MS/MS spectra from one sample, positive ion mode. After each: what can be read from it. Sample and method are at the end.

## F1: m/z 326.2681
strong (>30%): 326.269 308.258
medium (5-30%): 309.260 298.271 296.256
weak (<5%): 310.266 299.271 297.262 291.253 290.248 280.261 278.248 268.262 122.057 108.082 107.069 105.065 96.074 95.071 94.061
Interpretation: The ion is C19H36NO3+. Retention 1306 s.
Assigned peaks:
- 268.262 C17H34NO+ (loss of C2H2O2)
- 278.248 C18H32NO+ (loss of CH4O2)
- 280.261 C18H34NO+ (loss of CH2O2)
- 290.248 C19H32NO+ (loss of 2 H2O)
- 296.256 C18H34NO2+ (loss of CH2O)
- 298.271 C18H36NO2+ (loss of CO)
- 308.258 C19H34NO2+ (loss of H2O)
- 326.269 C19H36NO3+ (precursor)

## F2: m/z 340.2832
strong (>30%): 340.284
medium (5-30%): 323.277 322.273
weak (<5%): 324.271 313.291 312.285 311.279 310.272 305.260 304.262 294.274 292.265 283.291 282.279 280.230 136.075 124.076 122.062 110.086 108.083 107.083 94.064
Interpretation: Tentative composition C20H38NO3+. Retention 1388 s.
Assigned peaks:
- 94.064 C6H8N+
- 282.279 C18H36NO+ (loss of C2H2O2)
- 292.265 C19H34NO+ (loss of CH4O2)
- 304.262 C20H34NO+ (loss of 2 H2O)
- 310.272 C19H36NO2+ (loss of CH2O)
- 322.273 C20H36NO2+ (loss of H2O)
- 340.284 C20H38NO3+ (precursor)

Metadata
Organism: Bacillus subtilis
Instrument: micrOTOF-Q II
Material: bacterial culture extract
Method: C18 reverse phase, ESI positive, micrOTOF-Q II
Medium: A1 liquid medium
Extract: ethyl acetate
Insecticidal activity class: C
Data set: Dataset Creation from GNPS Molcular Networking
